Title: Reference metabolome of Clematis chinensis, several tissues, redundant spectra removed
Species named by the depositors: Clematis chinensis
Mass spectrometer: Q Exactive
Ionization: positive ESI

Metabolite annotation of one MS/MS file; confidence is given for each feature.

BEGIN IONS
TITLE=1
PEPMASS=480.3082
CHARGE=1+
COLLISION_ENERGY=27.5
60.082 18 C3H10N+
69.101 4
71.074 7
86.097 50 C5H12N+
98.984 4
104.107 100 C5H14NO+
125.000 24 C2H6O4P+
129.070 5 C10H9+
146.060 4
157.065 5 C11H9O+
184.073 98 C5H15NO4P+
436.273 3
462.297 10 C23H45NO6P+
480.314 23 precursor
END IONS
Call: Fragments are those of a lysophosphatidylcholine. Mass fits LPC 15:1, C23H46NO7P, as [M+H]+.

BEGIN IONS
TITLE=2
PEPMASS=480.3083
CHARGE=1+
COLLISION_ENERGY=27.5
55.055 11 C4H7+
62.061 26 C2H8NO+
67.055 8 C5H7+
69.071 17 C5H9+
81.071 11 C6H9+
83.086 10 C6H11+
93.070 6 C7H9+
95.086 11 C7H11+
97.102 6 C7H13+
98.985 7 H4O4P+
121.101 6 C9H13+
155.011 6 C3H8O5P+
308.294 23 C20H38NO+
339.289 100 C21H39O3+
END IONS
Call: lysophosphatidylethanolamine; LPE 18:1; C23H46NO7P; [M+H]+. The chain is known only by its carbons and double bonds.

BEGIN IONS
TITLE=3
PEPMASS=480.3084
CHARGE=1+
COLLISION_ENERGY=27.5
55.055 14 C4H7+
57.034 6 C3H5O+
57.071 7 C4H9+
67.055 11 C5H7+
69.071 20 C5H9+
81.071 11 C6H9+
83.086 14 C6H11+
93.070 6 C7H9+
95.086 13 C7H11+
97.102 7 C7H13+
109.102 6 C8H13+
121.101 5 C9H13+
339.289 100 C21H39O3+
340.293 5
END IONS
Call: [M+H]+ of LPE 18:1, C23H46NO7P (rule-based lipid annotation).

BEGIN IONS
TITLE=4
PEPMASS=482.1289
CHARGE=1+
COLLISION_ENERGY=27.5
123.044 100 C7H7O2+
139.039 9 C7H7O3+
165.018 36 C8H5O4+
177.019 10 C9H5O4+
183.029 21 C8H7O5+
223.024 14 C10H7O6+
233.044 19 C12H9O5+
249.039 10 C12H9O6+
261.040 14 C13H9O6+
277.035 9 C13H9O7+
295.044 12 C13H11O8+
297.060 18 C13H13O8+
313.055 85 C13H13O9+
447.092 14 C21H19O11+
END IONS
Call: C21H24NO12+; most likely C21H20O12 as [M+NH4]+. No structure assigned.

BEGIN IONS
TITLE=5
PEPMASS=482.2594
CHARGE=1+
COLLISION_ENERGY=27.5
57.071 66 C4H9+
69.034 15 C4H5O+
73.029 20 C3H5O2+
85.029 28 C4H5O2+
85.065 100 C5H9O+
93.070 13 C7H9+
97.029 27 C5H5O2+
107.086 11 C8H11+
115.039 12 C5H7O3+
127.039 11 C6H7O3+
137.059 17 C8H9O2+
145.050 12 C6H9O4+
153.127 83 C10H17O+
171.138 23 C10H19O2+
END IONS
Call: C21H40NO11+; most likely C21H36O11 as [M+NH4]+. No structure assigned.

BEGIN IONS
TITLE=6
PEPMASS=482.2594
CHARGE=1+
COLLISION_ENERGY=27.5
69.034 30 C4H5O+
71.050 17
73.029 34 C3H5O2+
85.029 64 C4H5O2+
93.070 19 C7H9+
97.029 39 C5H5O2+
107.086 18 C8H11+
115.039 20 C5H7O3+
127.039 19 C6H7O3+
133.049 26 C5H9O4+
135.117 25 C10H15+
145.049 26 C6H9O4+
153.127 100 C10H17O+
315.180 17 C16H27O6+
END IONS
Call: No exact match. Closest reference: [(1S,5R)-6,6-Dimethylbicyclo[3.1.1]hept-2-en-2-yl]methyl 6-O-alpha-L-arabinopyranosyl-beta-D-glucopyranoside, CC1(C)C2CC=C(COC3OC(COC4OCC(O)C(O)C4O)C(O)C(O)C3O)C1C2 ([M+NH4]+ 464.2490), shifted by +18.0106 (+H2O). That gives C21H40NO11+. Treat the relationship as a lead only.

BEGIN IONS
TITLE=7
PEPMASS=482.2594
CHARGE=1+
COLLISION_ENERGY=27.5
57.034 30 C3H5O+
69.034 30 C4H5O+
73.029 52 C3H5O2+
81.071 70 C6H9+
85.029 87 C4H5O2+
93.070 100 C7H9+
95.086 33 C7H11+
97.029 49 C5H5O2+
107.086 56 C8H11+
115.039 34 C5H7O3+
133.049 76 C5H9O4+
135.117 88 C10H15+
137.132 27 C10H17+
145.049 28 C6H9O4+
END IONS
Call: C21H40NO11+; most likely C21H36O11 as [M+NH4]+. No structure assigned.

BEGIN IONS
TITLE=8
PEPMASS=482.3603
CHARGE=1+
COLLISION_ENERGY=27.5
60.082 14 C3H10N+
71.074 4
86.097 26 C5H12N+
98.985 3
104.107 100 C5H14NO+
125.000 16 C2H6O4P+
184.073 16 C5H15NO4P+
482.360 22 precursor
END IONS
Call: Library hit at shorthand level: LPC O-16:0 | C24H52NO6P | [M+H]+. The spectrum gives chain length, not branching or attachment site.

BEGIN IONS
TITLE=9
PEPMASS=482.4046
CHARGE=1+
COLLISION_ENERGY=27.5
57.071 66 C4H9+
69.071 7 C5H9+
71.086 57 C5H11+
85.102 36 C6H13+
89.060 100
99.117 8 C7H15+
113.133 6 C8H17+
127.148 4 C9H19+
133.086 63
177.112 23
195.123 5 C8H19O5+
271.263 4
283.175 30 C12H27O7+
465.379 19 C25H53O7+
END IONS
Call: C25H56NO7+; most likely C25H52O7 as [M+NH4]+. No structure assigned.
Candidates for C25H52O7 [M+NH4]+, with the chance of each: 30% CCCCCCCCCCCCCOCCOCCOCCOCCOCCOCCO | 10% CC(C)CCCCCCCCCCOCCOCCOCCOCCOCCOCCO | 60% something else

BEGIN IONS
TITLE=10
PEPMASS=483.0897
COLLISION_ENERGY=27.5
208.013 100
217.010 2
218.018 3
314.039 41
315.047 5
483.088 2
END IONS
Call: No confident match or formula.

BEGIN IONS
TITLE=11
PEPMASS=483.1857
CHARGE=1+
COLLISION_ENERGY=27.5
69.071 27 C5H9+
79.055 16 C6H7+
81.070 10 C6H9+
97.065 97 C6H9O+
145.028 9 C9H5O2+
161.023 37 C9H5O3+
163.039 67 C9H7O3+
173.023 63
215.070 95 C13H11O3+
241.085 19
259.096 32 C15H15O4+
273.112 19 C16H17O4+
291.122 100 C16H19O5+
439.229 16
END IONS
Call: C23H31O11+; most likely C23H30O11 as [M+H]+. No structure assigned.

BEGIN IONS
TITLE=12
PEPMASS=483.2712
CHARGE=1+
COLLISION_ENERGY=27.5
55.055 27 C4H7+
57.034 7 C3H5O+
57.071 15 C4H9+
69.071 29 C5H9+
71.086 10 C5H11+
81.071 7 C6H9+
83.086 20 C6H11+
93.070 8 C7H9+
95.086 8 C7H11+
97.101 21 C7H13+
98.984 14 H4O4P+
121.101 7 C9H13+
155.010 10 C3H8O5P+
311.257 100 C19H35O3+
END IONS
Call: C22H44O9P+; most likely C22H43O9P as [M+H]+. No structure assigned.
